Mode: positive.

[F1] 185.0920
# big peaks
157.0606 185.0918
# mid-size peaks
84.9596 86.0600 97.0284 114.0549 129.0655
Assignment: Ion C8H13N2O3+, likely [M+H]+ of C8H12N2O3; structure open. It comes off at 4.4 min.
Candidates for C8H12N2O3 [M+H]+, with the chance of each: 39% barbital, CCC1(CC)C(=O)NC(=O)NC1=O; 4% 1,5-diethyl-1,3-diazinane-2,4,6-trione, CCC1C(=O)NC(=O)N(CC)C1=O; 3% 6-ethoxy-5,5-dimethylpyrimidine-2,4-dione, CCOC1=NC(=O)NC(=O)C1(C)C; 54% none of these
Assigned peaks: 86.0600: C4H8NO+; 97.0284: C5H5O2+; 114.0549: C5H8NO2+; 129.0655: C5H9N2O2+; 157.0606: C6H9N2O3+; 185.0918: C8H13N2O3+ (precursor)

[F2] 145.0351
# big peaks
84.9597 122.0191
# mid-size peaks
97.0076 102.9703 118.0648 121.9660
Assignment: Not annotated. It comes off at 0.9 min.

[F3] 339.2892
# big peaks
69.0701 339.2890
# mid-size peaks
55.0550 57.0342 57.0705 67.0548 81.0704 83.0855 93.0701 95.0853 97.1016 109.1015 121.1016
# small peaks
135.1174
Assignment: Ion C21H39O3+, likely [M+H-H2O]+ of C21H40O4; structure open. It comes off at 6.6 min.
Assigned peaks: 55.0550: C4H7+; 57.0342: C3H5O+; 57.0705: C4H9+; 67.0548: C5H7+; 69.0701: C5H9+; 81.0704: C6H9+; 83.0855: C6H11+; 93.0701: C7H9+; 95.0853: C7H11+; 97.1016: C7H13+; 109.1015: C8H13+; 121.1016: C9H13+; 135.1174: C10H15+; 339.2890: C21H39O3+ (precursor)

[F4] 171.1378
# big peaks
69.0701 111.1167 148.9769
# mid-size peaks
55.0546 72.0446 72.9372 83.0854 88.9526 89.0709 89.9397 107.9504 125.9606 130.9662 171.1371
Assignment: The ion is C10H19O2+. It comes off at 4.5 min.
Assigned peaks: 55.0546: C4H7+; 69.0701: C5H9+; 83.0854: C6H11+; 111.1167: C8H15+; 171.1371: C10H19O2+ (precursor)

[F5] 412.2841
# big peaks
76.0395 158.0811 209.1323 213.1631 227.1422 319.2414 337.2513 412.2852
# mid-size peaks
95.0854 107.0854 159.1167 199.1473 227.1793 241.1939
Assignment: The ion is C26H38NO3+. It comes off at 4.5 min.
Assigned peaks: 76.0395: C2H6NO2+; 95.0854: C7H11+; 107.0854: C8H11+; 158.0811: C7H12NO3+; 159.1167: C12H15+; 199.1473: C15H19+; 209.1323: C16H17+; 213.1631: C16H21+; 227.1422: C16H19O+; 227.1793: C17H23+; 241.1939: C18H25+; 319.2414: C24H31+; 337.2513: C24H33O+; 412.2852: C26H38NO3+ (precursor)

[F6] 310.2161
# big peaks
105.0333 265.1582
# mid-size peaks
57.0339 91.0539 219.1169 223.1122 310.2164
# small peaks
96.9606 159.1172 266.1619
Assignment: The ion is C21H28NO+. It comes off at 4.5 min.
Assigned peaks: 57.0339: C3H5O+; 91.0539: C7H7+; 105.0333: C7H5O+; 159.1172: C12H15+; 223.1122: C16H15O+; 265.1582: C19H21O+; 310.2164: C21H28NO+ (precursor)

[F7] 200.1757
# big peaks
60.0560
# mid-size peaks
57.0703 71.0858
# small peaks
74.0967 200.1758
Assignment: Ion C10H22N3O+, likely [M+H]+ of C10H21N3O; structure open. It comes off at 3.7 min.
Candidates for C10H21N3O [M+H]+, with the chance of each: 10% N-(diaminomethylidene)nonanamide, CCCCCCCCC(=O)N=C(N)N (in silico); 90% none of these
Assigned peaks: 57.0703: C4H9+; 71.0858: C5H11+; 200.1758: C10H22N3O+ (precursor)

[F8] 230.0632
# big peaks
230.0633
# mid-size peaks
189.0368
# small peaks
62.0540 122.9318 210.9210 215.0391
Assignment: The ion is C13H12NOS+. It comes off at 4.9 min.
Assigned peaks: 189.0368: C11H9OS+; 215.0391: C12H9NOS+•; 230.0633: C13H12NOS+ (precursor)

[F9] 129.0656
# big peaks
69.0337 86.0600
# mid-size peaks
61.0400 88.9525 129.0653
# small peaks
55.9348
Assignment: The ion is C5H9N2O2+. May be an in-source fragment. It comes off at 4.0 min.
Assigned peaks: 69.0337: C4H5O+; 86.0600: C4H8NO+; 129.0653: C5H9N2O2+ (precursor)

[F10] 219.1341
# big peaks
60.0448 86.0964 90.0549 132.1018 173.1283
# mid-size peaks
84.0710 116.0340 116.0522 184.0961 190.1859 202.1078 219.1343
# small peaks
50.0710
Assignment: C9H18N2O4, [M+H]+: Serylleucine or an isomer (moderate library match). CC(C)CC(NC(=O)C(N)CO)C(=O)O. It comes off at 0.6 min.
Assigned peaks: 60.0448: C2H6NO+; 86.0964: C5H12N+; 90.0549: C3H8NO2+; 132.1018: C6H14NO2+; 173.1283: C8H17N2O2+; 184.0961: C9H14NO3+; 202.1078: C9H16NO4+; 219.1343: C9H19N2O4+ (precursor)

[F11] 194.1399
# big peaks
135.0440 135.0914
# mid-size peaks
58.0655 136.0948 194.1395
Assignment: Ion C9H16N5+, likely [M+H]+ of C9H15N5; structure open. It comes off at 0.6 min.
Assigned peaks: 58.0655: C3H8N+; 135.0914: C8H11N2+; 194.1395: C9H16N5+ (precursor)

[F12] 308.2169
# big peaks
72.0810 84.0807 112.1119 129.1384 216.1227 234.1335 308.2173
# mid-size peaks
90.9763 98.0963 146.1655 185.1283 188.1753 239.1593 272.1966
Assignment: Ion C13H30N3O5+, likely [M+H]+ of C13H29N3O5; structure open. Class: Organooxygen compounds. It comes off at 0.2 min.
Assigned peaks: 72.0810: C4H10N+; 84.0807: C5H10N+; 98.0963: C6H12N+; 112.1119: C7H14N+; 129.1384: C7H17N2+; 146.1655: C7H20N3+; 188.1753: C9H22N3O+; 216.1227: C10H18NO4+; 234.1335: C10H20NO5+; 239.1593: C9H23N2O5+; 272.1966: C13H26N3O3+; 308.2173: C13H30N3O5+ (precursor)

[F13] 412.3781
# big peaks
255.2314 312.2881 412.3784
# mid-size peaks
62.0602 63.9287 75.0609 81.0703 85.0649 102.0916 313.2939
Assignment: Ion C25H50NO3+, likely [M+H]+ of C25H49NO3; structure open. It comes off at 6.6 min.
Candidates for C25H49NO3 [M+H]+, with the chance of each: 18% CCCCCCCCCCCCCC(=O)OCCN1C(C)(C)CC(O)CC1(C)C (in silico); 82% none of these
Assigned peaks: 62.0602: C2H8NO+; 81.0703: C6H9+; 85.0649: C5H9O+; 102.0916: C5H12NO+; 255.2314: C16H31O2+; 312.2881: C19H38NO2+; 412.3784: C25H50NO3+ (precursor)

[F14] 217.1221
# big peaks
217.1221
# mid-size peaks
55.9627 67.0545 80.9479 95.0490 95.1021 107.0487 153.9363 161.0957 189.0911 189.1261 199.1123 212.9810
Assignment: The ion is C14H17O2+. It comes off at 5.4 min.
Assigned peaks: 67.0545: C5H7+; 95.0490: C6H7O+; 107.0487: C7H7O+; 161.0957: C11H13O+; 189.0911: C12H13O2+; 199.1123: C14H15O+; 217.1221: C14H17O2+ (precursor)

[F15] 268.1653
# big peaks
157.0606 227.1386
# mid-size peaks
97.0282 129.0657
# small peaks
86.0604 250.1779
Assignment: The ion is C13H22N3O3+. Another ion of the same compound would help confirm this. It comes off at 4.7 min.
Assigned peaks: 97.0282: C5H5O2+; 129.0657: C5H9N2O2+; 157.0606: C6H9N2O3+; 227.1386: C11H19N2O3+

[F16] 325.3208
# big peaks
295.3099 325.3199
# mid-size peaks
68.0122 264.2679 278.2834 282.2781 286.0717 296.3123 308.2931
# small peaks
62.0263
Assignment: The ion is C20H41N2O+. It comes off at 6.5 min.
Assigned peaks: 68.0122: C3H2NO+; 264.2679: C18H34N+; 278.2834: C19H36N+; 282.2781: C18H36NO+; 295.3099: C19H39N2+; 325.3199: C20H41N2O+ (precursor)

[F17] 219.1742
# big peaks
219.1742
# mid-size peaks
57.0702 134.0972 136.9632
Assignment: The ion is C15H23O+. It comes off at 6.6 min.
Assigned peaks: 57.0702: C4H9+; 219.1742: C15H23O+ (precursor)

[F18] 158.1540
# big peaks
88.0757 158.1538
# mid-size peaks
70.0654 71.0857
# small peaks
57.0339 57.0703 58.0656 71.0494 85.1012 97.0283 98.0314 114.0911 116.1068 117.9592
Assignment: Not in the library, but it fragments like Valnoctamide (CCC(C)C(CC)C(N)=O) offset by +14.0157 = +CH2. So [M+H]+ of C9H19NO. Reads as one more CH2 (methylated form or homolog). Treat the relationship as a lead only. It comes off at 3.9 min.
Assigned peaks: 57.0339: C3H5O+; 57.0703: C4H9+; 58.0656: C3H8N+; 70.0654: C4H8N+; 71.0494: C4H7O+; 71.0857: C5H11+; 85.1012: C6H13+; 88.0757: C4H10NO+; 114.0911: C6H12NO+; 116.1068: C6H14NO+; 158.1538: C9H20NO+ (precursor)

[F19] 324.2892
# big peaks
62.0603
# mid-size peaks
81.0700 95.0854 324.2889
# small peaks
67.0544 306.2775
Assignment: Lipid NAE 18:2 (C20H37NO2, [M+H]+); chains and positions are not fixed. It comes off at 6.9 min.
Assigned peaks: 62.0603: C2H8NO+; 67.0544: C5H7+; 81.0700: C6H9+; 95.0854: C7H11+; 324.2889: C20H38NO2+ (precursor)

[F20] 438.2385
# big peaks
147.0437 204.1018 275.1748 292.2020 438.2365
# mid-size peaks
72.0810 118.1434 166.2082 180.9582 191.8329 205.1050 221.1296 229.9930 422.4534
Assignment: [M+H]+ of C25H31N3O4. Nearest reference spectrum Dicoumaroyl Spermidine, O=C(C=Cc1ccc(O)cc1)NCCCCNCCCNC(=O)C=Cc1ccc(O)cc1; the fit is partial, so an isomer is as likely. It comes off at 3.0 min.
Assigned peaks: 72.0810: C4H10N+; 147.0437: C9H7O2+; 204.1018: C12H14NO2+; 275.1748: C16H23N2O2+; 292.2020: C16H26N3O2+; 438.2365: C25H32N3O4+ (precursor)

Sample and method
Sample origin: Rattus
Mass spectrometer: Q Exactive
Preparation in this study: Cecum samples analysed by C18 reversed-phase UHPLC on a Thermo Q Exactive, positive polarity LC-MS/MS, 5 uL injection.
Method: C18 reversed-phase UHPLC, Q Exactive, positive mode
Material: cecum
Data set: SEED - Rat Cecum
